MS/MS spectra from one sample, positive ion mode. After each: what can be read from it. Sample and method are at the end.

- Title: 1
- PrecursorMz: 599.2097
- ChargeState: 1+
59.049 13 C3H7O+
117.054 25 C5H9O3+
135.080 5 C9H11O+
149.023 9 C8H5O3+
277.068 9 C12H14NaO6+
347.111 5 C16H20NaO7+
375.141 6 C18H24NaO7+
513.137 28 C24H26NaO11+ (C5H10O lost)
541.127 9
599.210 100 precursor
$$$$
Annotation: Likely formula C29H36O12 ([M+Na]+, ion C29H36NaO12+). Confidence 0.98. It comes off at 876 s.

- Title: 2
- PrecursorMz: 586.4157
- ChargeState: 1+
87.044 7 C4H7O2+
89.060 100 C4H9O2+
103.039 8 C4H7O3+
107.070 7 C4H11O3+
107.085 5 C8H11+
133.086 81 C6H13O3+
149.024 4 C8H5O3+
163.148 13 C12H19+
177.112 12 C8H17O4+
181.158 5 C12H21O+
193.049 6 C10H9O4+
225.185 20 C14H25O2+
$$$$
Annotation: Likely formula C28H56O11 ([M+NH4]+, ion C28H60NO11+). Confidence 0.96. It comes off at 879 s.

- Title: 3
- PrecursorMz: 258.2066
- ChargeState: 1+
81.070 10 C6H9+
83.086 9 C6H11+
95.085 9 C7H11+
97.064 6 C6H9O+
97.101 6 C7H13+
107.086 10 C8H11+
109.101 4 C8H13+
111.080 6 C7H11O+
121.101 8 C9H13+
124.112 5 C8H14N+
130.159 34 C8H20N+
163.148 54 C12H19+ (C2H9NO3 lost)
173.133 13 C13H17+ (CH11NO3 lost)
180.175 45 C12H22N+ (C2H6O3 lost)
181.159 24 C12H21O+ (C2H7NO2 lost)
191.144 5
198.185 14 C12H24NO+ (C2H4O2 lost)
208.170 8 C13H22NO+ (CH6O2 lost)
209.153 5 C13H21O2+ (CH7NO lost)
214.042 8
222.046 5
226.180 100 C13H24NO2+ (CH4O lost)
227.164 9 C13H23O3+ (CH5N lost)
238.041 7
240.232 65
242.038 6
243.115 4
$$$$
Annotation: Ion formula C14H28NO3+; adduct and structure open. Confidence 0.99. It comes off at 888 s.

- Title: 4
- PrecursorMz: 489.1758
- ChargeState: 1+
69.070 8 C5H9+
149.023 100 C8H5O3+
193.050 32 C10H9O4+
217.086 18 C13H13O3+
235.097 18 C13H15O4+
255.087 8 C12H15O6+
261.112 6 C15H17O4+
323.150 5
341.066 15 C18H13O7+
359.076 4 C18H15O8+
385.092 5 C20H17O8+
427.139 10 C23H23O8+ (C2H6O2 lost)
$$$$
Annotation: Ion formula C25H29O10+; adduct and structure open. Confidence 0.93. It comes off at 891 s.

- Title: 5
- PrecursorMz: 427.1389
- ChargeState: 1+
69.070 12 C5H9+
149.023 100 C8H5O3+
193.050 68 C10H9O4+
199.076 4 C13H11O2+
217.086 37 C13H13O3+
261.112 9 C15H17O4+
341.066 58 C18H13O7+ (C5H10O lost)
359.076 55 C18H15O8+ (C5H8 lost)
427.139 45 precursor
$$$$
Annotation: Likely formula C23H22O8 ([M+H]+, ion C23H23O8+). Confidence 0.82. It comes off at 891 s.

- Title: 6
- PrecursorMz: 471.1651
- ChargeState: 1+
69.070 5 C5H9+
149.023 100 C8H5O3+
193.050 27 C10H9O4+
199.076 4 C13H11O2+
217.086 24 C13H13O3+
261.112 8 C15H17O4+
341.066 30 C18H13O7+
359.077 7 C18H15O8+
385.092 6 C20H17O8+ (C5H10O lost)
$$$$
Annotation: Tentative composition C25H27O9+. May be an in-source fragment. Confidence 0.61. It comes off at 893 s.

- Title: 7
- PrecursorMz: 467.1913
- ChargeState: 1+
69.070 14 C5H9+
99.008 10 C4H3O3+
149.023 100 C8H5O3+
157.049 5 C7H9O4+
167.034 8 C8H7O4+
184.074 5
185.081 5 C9H13O4+
189.055 27 C11H9O3+
207.065 9 C11H11O4+
235.096 13 C13H15O4+
253.107 12 C13H17O5+
293.138 9 C16H21O5+
300.969 4
351.106 4
391.139 19 C20H23O8+ (C3H8O2 lost)
$$$$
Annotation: Ion formula C23H31O10+; adduct and structure open. Confidence 0.95. It comes off at 899 s.

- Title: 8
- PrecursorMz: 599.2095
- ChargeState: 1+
69.070 2 C5H9+
82.917 1
96.907 1
132.005 1
140.866 1
149.023 5 C8H5O3+
161.095 3
193.050 6 C10H9O4+
217.086 5 C13H13O3+
255.085 4 C12H15O6+
264.316 1
277.068 8 C12H14NaO6+
323.149 14 C17H23O6+
324.148 2 C22H21NaO+•
345.131 5 C17H22NaO6+
375.140 3
483.128 2
511.157 6 C25H28NaO10+ (C4H8O2 lost)
541.163 2
599.210 100 precursor
$$$$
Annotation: Likely formula C29H36O12 ([M+Na]+, ion C29H36NaO12+). Confidence 0.93. It comes off at 901 s.
Possible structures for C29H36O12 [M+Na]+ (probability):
  16% CC(C)(COC(=O)c1ccc(C(=O)OCCOCCO)cc1)COC(=O)c1ccc(C(=O)OCCOCCO)cc1 (in silico)
  84% not listed

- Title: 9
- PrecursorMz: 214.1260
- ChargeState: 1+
57.070 6 C4H9+
71.085 11 C5H11+
102.001 100 C3H4NOS+
141.001 10
214.126 41 precursor
$$$$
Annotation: [M+H]+ of C11H19NOS: Octhilinone, CCCCCCCCn1sccc1=O. Class: Heteroaromatic compounds. Confidence 0.91. It comes off at 914 s.
Possible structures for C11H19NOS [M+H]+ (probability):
  91% Octhilinone, CCCCCCCCn1sccc1=O
  9% not listed

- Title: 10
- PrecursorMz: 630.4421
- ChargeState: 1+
59.049 46 C3H7O+
103.075 14 C5H11O2+
117.091 10 C6H13O2+
131.070 100 C6H11O3+
$$$$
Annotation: Likely formula C30H60O12 ([M+NH4]+, ion C30H64NO12+). Confidence 0.96. It comes off at 928 s.
Possible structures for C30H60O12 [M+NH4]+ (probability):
  11% CC(O)COC(C)COC(C)COC(C)COC(C)COC(C)COC(C)COC(C)COC(C)COC(C)C(=O)O (in silico)
  4% CC(O)COC(C)COC(C)COC(C)COC(C)COC(C)COC(C)COC(C)COC(C)COCCC(=O)O
  85% not listed

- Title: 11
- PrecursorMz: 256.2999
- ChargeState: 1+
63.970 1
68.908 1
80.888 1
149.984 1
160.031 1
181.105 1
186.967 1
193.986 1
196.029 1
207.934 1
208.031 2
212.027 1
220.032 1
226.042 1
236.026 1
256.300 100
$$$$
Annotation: Unassigned. It comes off at 930 s.

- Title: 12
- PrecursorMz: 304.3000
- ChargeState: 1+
58.065 4 C3H8N+
91.054 35 C7H7+
92.057 2
212.238 46 C14H30N+ (C7H8 lost)
213.241 6
304.300 100 precursor
$$$$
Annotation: [M]+ of C21H38N: Benzododecinium, CCCCCCCCCCCC[N+](C)(C)Cc1ccccc1, or an isomer much like it. Confidence 0.94. It comes off at 933 s.
Possible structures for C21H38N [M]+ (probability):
  94% Benzododecinium, CCCCCCCCCCCC[N+](C)(C)Cc1ccccc1
  6% not listed

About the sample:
Source given for the study: environmental samples
Instrument: Q Exactive
Preparation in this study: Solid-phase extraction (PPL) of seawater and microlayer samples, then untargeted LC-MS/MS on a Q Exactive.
Sample: extract: solid-phase extraction (PPL); material: dissolved organic matter; setting: seaspray mesocosm
Title: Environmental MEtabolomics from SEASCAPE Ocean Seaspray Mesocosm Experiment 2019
